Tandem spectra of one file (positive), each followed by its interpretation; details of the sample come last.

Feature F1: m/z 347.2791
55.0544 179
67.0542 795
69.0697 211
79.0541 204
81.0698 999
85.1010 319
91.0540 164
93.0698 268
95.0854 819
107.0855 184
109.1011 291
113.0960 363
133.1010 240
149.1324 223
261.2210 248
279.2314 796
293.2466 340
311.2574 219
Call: Ion C19H39O5+, likely [M+H]+ of C19H38O5; structure open. Elutes at 385 s.
Chance of each structure for C19H38O5 [M+H]+: methyl (9S,12S,13S)-9,12,13-trihydroxyoctadecanoate, CCCCCC(O)C(O)CCC(O)CCCCCCCC(=O)OC, p=30%; methyl 9,10,13-trihydroxyoctadecanoate, CCCCCC(O)CCC(O)C(O)CCCCCCCC(=O)OC, p=5%; methyl 9,10,12-trihydroxyoctadecanoate, CCCCCCC(O)CC(O)C(O)CCCCCCCC(=O)OC, p=3%; CCCCCC(O)C(O)CC(O)CCCCCCCCC(=O)OC (in silico), p=3%; none of these, p=59%
Peak assignments: 311.2574 C19H35O3+ (loss of 2 H2O); 293.2466 C19H33O2+ (loss of 3 H2O); 279.2314 C18H31O2+ (loss of CH8O3); 261.2210 C18H29O+ (loss of CH10O4); 149.1324 C11H17+ (loss of C8H22O5); 133.1010 C10H13+; 113.0960 C7H13O+; 109.1011 C8H13+; 107.0855 C8H11+; 95.0854 C7H11+; 93.0698 C7H9+; 91.0540 C7H7+; 85.1010 C6H13+; 81.0698 C6H9+; 79.0541 C6H7+; 69.0697 C5H9+; 67.0542 C5H7+; 55.0544 C4H7+

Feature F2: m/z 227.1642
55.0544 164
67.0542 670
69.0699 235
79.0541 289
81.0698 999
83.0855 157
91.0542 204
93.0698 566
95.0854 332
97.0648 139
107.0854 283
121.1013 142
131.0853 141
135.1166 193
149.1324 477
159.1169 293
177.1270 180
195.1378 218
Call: Ion formula C13H23O3+; adduct and structure open. Class: Fatty Acyls. Elutes at 385 s.
Peak assignments: 195.1378 C12H19O2+ (loss of CH4O); 177.1270 C12H17O+ (loss of CH6O2); 159.1169 C12H15+ (loss of CH8O3); 149.1324 C11H17+ (loss of C2H6O3); 135.1166 C10H15+ (loss of C3H8O3); 131.0853 C10H11+ (loss of C3H12O3); 121.1013 C9H13+ (loss of C4H10O3); 107.0854 C8H11+ (loss of C5H12O3); 97.0648 C6H9O+ (loss of C7H14O2); 95.0854 C7H11+ (loss of C6H12O3); 93.0698 C7H9+ (loss of C6H14O3); 91.0542 C7H7+ (loss of C6H16O3); 83.0855 C6H11+ (loss of C7H12O3); 81.0698 C6H9+ (loss of C7H14O3); 79.0541 C6H7+ (loss of C7H16O3); 69.0699 C5H9+ (loss of C8H14O3); 67.0542 C5H7+ (loss of C8H16O3); 55.0544 C4H7+ (loss of C9H16O3)

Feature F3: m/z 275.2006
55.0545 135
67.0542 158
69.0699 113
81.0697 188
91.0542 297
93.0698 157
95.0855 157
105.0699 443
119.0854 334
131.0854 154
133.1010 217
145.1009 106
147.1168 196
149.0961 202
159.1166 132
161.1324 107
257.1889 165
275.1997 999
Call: Ion formula C18H27O2+; adduct and structure open. Class: Fatty Acyls. May be an in-source fragment. Elutes at 385 s.
Peak assignments: 275.1997 precursor; 257.1889 C18H25O+ (loss of H2O); 161.1324 C12H17+ (loss of C6H10O2); 159.1166 C12H15+ (loss of C6H12O2); 149.0961 C10H13O+ (loss of C8H14O); 147.1168 C11H15+ (loss of C7H12O2); 145.1009 C11H13+ (loss of C7H14O2); 133.1010 C10H13+ (loss of C8H14O2); 131.0854 C10H11+ (loss of C8H16O2); 119.0854 C9H11+ (loss of C9H16O2); 105.0699 C8H9+ (loss of C10H18O2); 95.0855 C7H11+ (loss of C11H16O2); 93.0698 C7H9+ (loss of C11H18O2); 91.0542 C7H7+ (loss of C11H20O2); 81.0697 C6H9+ (loss of C12H18O2); 69.0699 C5H9+; 67.0542 C5H7+; 55.0545 C4H7+

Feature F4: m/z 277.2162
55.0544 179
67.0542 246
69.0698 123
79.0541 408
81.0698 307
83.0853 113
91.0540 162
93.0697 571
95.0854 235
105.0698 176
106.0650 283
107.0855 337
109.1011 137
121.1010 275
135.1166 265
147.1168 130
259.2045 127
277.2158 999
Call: Ion formula C18H29O2+; adduct and structure open. Elutes at 385 s.
Peak assignments: 277.2158 precursor; 259.2045 C18H27O+ (loss of H2O); 147.1168 C11H15+ (loss of C7H14O2); 135.1166 C10H15+ (loss of C8H14O2); 121.1010 C9H13+ (loss of C9H16O2); 109.1011 C8H13+ (loss of C10H16O2); 107.0855 C8H11+ (loss of C10H18O2); 105.0698 C8H9+ (loss of C10H20O2); 95.0854 C7H11+ (loss of C11H18O2); 93.0697 C7H9+ (loss of C11H20O2); 91.0540 C7H7+ (loss of C11H22O2); 83.0853 C6H11+ (loss of C12H18O2); 81.0698 C6H9+ (loss of C12H20O2); 79.0541 C6H7+ (loss of C12H22O2); 69.0698 C5H9+; 67.0542 C5H7+; 55.0544 C4H7+

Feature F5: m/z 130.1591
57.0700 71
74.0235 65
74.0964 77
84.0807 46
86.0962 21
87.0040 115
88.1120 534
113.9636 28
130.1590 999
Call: Ion formula C8H20N+; adduct and structure open. Class: Organonitrogen compounds. Elutes at 385 s.
Peak assignments: 130.1590 precursor; 88.1120 C5H14N+ (loss of C3H6); 86.0962 C5H12N+ (loss of C3H8); 74.0964 C4H12N+ (loss of C4H8); 57.0700 C4H9+ (loss of C4H11N)

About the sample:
Source: Mus musculus
MS platform: Q Exactive
Project: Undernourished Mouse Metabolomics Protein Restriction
